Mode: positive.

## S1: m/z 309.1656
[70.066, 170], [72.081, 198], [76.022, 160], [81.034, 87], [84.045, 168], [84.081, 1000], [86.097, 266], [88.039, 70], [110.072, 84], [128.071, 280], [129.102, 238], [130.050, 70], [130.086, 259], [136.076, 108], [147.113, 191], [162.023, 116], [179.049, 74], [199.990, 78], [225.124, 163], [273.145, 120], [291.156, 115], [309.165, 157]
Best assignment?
Likely formula C12H24N2O7 ([M+H]+, ion C12H25N2O7+). Class: Carboxylic acids and derivatives. (p = 0.94). Elutes at 0.2 min.
Chance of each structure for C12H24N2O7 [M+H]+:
fructosyl-lysine, NC(CCCCNCC(=O)C(O)C(O)C(O)CO)C(=O)O, p=0.23
NCCCCC(NCC(=O)C(O)C(O)C(O)CO)C(=O)O, p=0.11
NCCCCC(NCC1(O)OC(CO)C(O)C1O)C(=O)O, p=0.04
NCCCCC(NCC1(O)OCC(O)C(O)C1O)C(=O)O, p=0.04
not listed, p=0.58
Peaks:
309.165 precursor
291.156 C12H23N2O6+ loss of H2O
273.145 C12H21N2O5+ loss of 2 H2O
225.124 C11H17N2O3+ loss of CH8O4
147.113 C6H15N2O2+ loss of C6H10O5
136.076 C8H10NO+ loss of C4H15NO6
130.086 C6H12NO2+ loss of C6H13NO5
130.050 C5H8NO3+ loss of C7H17NO4
129.102 C6H13N2O+ loss of C6H12O6
128.071 C6H10NO2+ loss of C6H15NO5
88.039 C3H6NO2+
86.097 C5H12N+
84.081 C5H10N+
84.045 C4H6NO+
81.034 C5H5O+
72.081 C4H10N+
70.066 C4H8N+

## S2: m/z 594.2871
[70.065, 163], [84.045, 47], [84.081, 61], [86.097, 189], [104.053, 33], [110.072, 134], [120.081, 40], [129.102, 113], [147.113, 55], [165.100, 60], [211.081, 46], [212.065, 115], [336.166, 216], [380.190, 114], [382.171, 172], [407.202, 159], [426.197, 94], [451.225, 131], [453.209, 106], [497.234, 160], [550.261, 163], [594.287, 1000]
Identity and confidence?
Likely formula C24H41N7O9 ([M+Na]+, ion C24H41N7NaO9+). (p = 0.91). Elutes at 0.5 min.
Peaks:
594.287 precursor
165.100 C7H14N2NaO+
147.113 C6H15N2O2+
129.102 C6H13N2O+
120.081 C8H10N+
110.072 C5H8N3+
86.097 C5H12N+
84.081 C5H10N+
84.045 C4H6NO+
70.065 C4H8N+

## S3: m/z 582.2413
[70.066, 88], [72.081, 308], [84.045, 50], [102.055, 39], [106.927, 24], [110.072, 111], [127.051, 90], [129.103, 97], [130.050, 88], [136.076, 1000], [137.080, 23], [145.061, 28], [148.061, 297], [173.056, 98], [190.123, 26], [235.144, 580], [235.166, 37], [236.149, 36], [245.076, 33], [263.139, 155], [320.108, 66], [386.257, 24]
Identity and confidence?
Likely formula C25H35N5O11 ([M+H]+, ion C25H36N5O11+). (p = 0.97). Elutes at 0.6 min.
Chance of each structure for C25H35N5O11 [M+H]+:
CC(C)C(NC(=O)C(N)Cc1ccc(O)cc1)C(=O)NCC(=O)NC(CC(=O)O)C(=O)NC(CCC(=O)O)C(=O)O (in silico), p=0.22
not listed, p=0.78
Peaks:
263.139 C14H19N2O3+
235.144 C13H19N2O2+
173.056 C6H9N2O4+
148.061 C5H10NO4+
136.076 C8H10NO+
130.050 C5H8NO3+
129.103 C6H13N2O+
127.051 C5H7N2O2+
110.072 C5H8N3+
84.045 C4H6NO+
72.081 C4H10N+
70.066 C4H8N+

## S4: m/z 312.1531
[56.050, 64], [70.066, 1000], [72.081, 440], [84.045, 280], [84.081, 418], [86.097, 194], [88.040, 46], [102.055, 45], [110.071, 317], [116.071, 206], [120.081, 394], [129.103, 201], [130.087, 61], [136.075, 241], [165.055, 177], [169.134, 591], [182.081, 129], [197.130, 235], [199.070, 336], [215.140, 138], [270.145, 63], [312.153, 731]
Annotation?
Likely formula C12H23N3O5 ([M+Na]+, ion C12H23N3NaO5+). Another ion of the same compound would help confirm this. (p = 0.92). Elutes at 0.7 min.
Peaks:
312.153 precursor
270.145 C12H20N3O4+ loss of H3NaO
215.140 C10H19N2O3+ loss of C2H4NNaO2
199.070 C6H12N2NaO4+ loss of C6H11NO
197.130 C10H17N2O2+ loss of C2H6NNaO3
182.081 C9H12NO3+ loss of C3H11N2NaO2
169.134 C9H17N2O+ loss of C3H6NNaO4
165.055 C9H9O3+ loss of C3H14N3NaO2
136.075 C8H10NO+ loss of C4H13N2NaO4
130.087 C6H12NO2+ loss of C6H11N2NaO3
129.103 C6H13N2O+ loss of C6H10NNaO4
120.081 C8H10N+ loss of C4H13N2NaO5
116.071 C5H10NO2+ loss of C7H13N2NaO3
110.071 C5H8N3+
102.055 C4H8NO2+
88.040 C3H6NO2+
86.097 C5H12N+
84.081 C5H10N+
84.045 C4H6NO+
72.081 C4H10N+
70.066 C4H8N+
56.050 C3H6N+

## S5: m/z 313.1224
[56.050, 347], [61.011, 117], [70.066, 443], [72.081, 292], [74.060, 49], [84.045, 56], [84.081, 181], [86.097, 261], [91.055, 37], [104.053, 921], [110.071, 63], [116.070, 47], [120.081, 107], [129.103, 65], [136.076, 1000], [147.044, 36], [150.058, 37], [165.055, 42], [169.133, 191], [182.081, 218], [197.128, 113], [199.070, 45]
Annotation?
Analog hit: H-Met-Phe-OH | CSCCC(N)C(=O)NC(Cc1ccccc1)C(=O)O | [M+H]+ | delta +15.9949 | +O. 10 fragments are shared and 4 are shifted. So [M+H]+ of C14H20N2O4S. The scaffold is a hypothesis. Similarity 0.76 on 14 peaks. Elutes at 0.8 min.
Peaks:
182.081 C9H12NO3+ loss of C5H9NOS
147.044 C9H7O2+ loss of C5H14N2O2S
136.076 C8H10NO+ loss of C6H11NO3S
120.081 C8H10N+ loss of C6H11NO4S
116.070 C5H10NO2+ loss of C9H11NO2S
104.053 C4H10NS+
91.055 C7H7+
86.097 C5H12N+
84.081 C5H10N+
84.045 C4H6NO+
74.060 C3H8NO+
72.081 C4H10N+
70.066 C4H8N+
61.011 C2H5S+
56.050 C3H6N+

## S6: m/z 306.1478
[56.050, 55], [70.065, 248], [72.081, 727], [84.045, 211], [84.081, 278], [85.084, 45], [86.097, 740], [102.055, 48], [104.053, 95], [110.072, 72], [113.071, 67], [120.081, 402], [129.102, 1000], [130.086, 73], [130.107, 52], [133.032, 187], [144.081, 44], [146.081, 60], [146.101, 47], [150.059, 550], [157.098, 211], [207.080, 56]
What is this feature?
Likely formula C12H23N3O4S ([M+H]+, ion C12H24N3O4S+). (p = 0.97). Elutes at 0.9 min.
Chance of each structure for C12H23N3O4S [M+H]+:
Val-Gly-Met, CSCCC(NC(=O)CNC(=O)C(N)C(C)C)C(=O)O, p=0.23
Gly-Val-Met, CSCCC(NC(=O)C(NC(=O)CN)C(C)C)C(=O)O, p=0.10
not listed, p=0.67
Peaks:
207.080 C7H15N2O3S+ loss of C5H9NO
157.098 C7H13N2O2+ loss of C5H11NO2S
150.059 C5H12NO2S+ loss of C7H12N2O2
146.101 C7H16NS+ loss of C5H8N2O4
146.081 C6H12NO3+ loss of C6H12N2OS
144.081 C10H10N+ loss of C2H14N2O4S
133.032 C5H9O2S+ loss of C7H15N3O2
130.086 C6H12NO2+ loss of C6H12N2O2S
129.102 C6H13N2O+ loss of C6H11NO3S
120.081 C8H10N+ loss of C4H14N2O4S
113.071 C5H9N2O+ loss of C7H15NO3S
110.072 C5H8N3+ loss of C7H16O4S
104.053 C4H10NS+
102.055 C4H8NO2+
86.097 C5H12N+
84.081 C5H10N+
84.045 C4H6NO+
72.081 C4H10N+
70.065 C4H8N+
56.050 C3H6N+

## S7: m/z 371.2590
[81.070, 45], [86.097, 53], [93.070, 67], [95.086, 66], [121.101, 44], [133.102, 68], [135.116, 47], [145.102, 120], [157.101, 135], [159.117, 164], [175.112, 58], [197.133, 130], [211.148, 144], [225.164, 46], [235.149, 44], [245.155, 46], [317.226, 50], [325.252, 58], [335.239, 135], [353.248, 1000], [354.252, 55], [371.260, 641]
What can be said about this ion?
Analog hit: 9-acetyl-17-hydroxy-10,14-dimethyl-20-oxahexacyclo[11.9.0.0<2,10>.0<4,9>.0<14, 19>.0<19,21>]docosane | CC(=O)C12CCCCC1CC1C3CC4OC45CC(O)CCC5(C)C3CCC12C | [M+H]+ | delta -16.0313 | -CH4. 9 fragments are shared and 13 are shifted. Formula C24H34O3, [M+H]+. The scaffold is a hypothesis. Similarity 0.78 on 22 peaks. Elutes at 3.9 min.
Peaks:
371.260 precursor
353.248 C24H33O2+ loss of H2O
335.239 C24H31O+ loss of 2 H2O
325.252 C23H33O+ loss of CH2O2
317.226 C24H29+ loss of 3 H2O
225.164 C17H21+ loss of C7H14O3
211.148 C16H19+ loss of C8H16O3
197.133 C15H17+ loss of C9H18O3
175.112 C12H15O+ loss of C12H20O2
159.117 C12H15+
157.101 C12H13+
145.102 C11H13+
135.116 C10H15+
133.102 C10H13+
121.101 C9H13+
95.086 C7H11+
93.070 C7H9+
81.070 C6H9+

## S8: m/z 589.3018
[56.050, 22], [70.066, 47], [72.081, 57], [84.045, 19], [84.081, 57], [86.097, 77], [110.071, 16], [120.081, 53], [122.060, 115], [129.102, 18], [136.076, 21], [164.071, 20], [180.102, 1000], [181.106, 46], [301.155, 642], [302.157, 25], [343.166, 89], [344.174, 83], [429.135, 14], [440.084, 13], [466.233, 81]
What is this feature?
Likely formula C33H40N4O6 ([M+H]+, ion C33H41N4O6+). (p = 0.95). Elutes at 5.1 min.
Chance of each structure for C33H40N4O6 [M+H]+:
C=CC1=C(C)C(Cc2[nH]c(Cc3[nH]c(CC4NC(=O)C(C)=C4C=C)c(C)c3CCC(=O)O)c(CCC(=O)O)c2C)NC1=O, p=0.23
CCC1=C(C)C(=O)NC1=Cc1[nH]c(Cc2[nH]c(C=C3NC(=O)C(C)=C3CC)c(C)c2CCC(=O)O)c(CCC(=O)O)c1C, p=0.03
C=CC1=C(C)C(Cc2[nH]c(Cc3[nH]c(CC4NC(=O)C(C=C)=C4C)c(C)c3CCC(=O)O)c(CCC(=O)O)c2C)NC1=O (in silico), p=0.03
not listed, p=0.71
Peaks:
466.233 C26H32N3O5+ loss of C7H9NO
343.166 C19H23N2O4+
301.155 C17H21N2O3+
180.102 C10H14NO2+
122.060 C7H8NO+
120.081 C8H10N+
86.097 C5H12N+
84.081 C5H10N+
72.081 C4H10N+
70.066 C4H8N+

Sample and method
Source: Mus musculus
Instrument: Q Exactive
Method: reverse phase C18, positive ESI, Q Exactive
Extract: methanol-water (1:1)
Project: ABX 3D Mouse Plates 1-16
Keywords: 3DMouse
Repository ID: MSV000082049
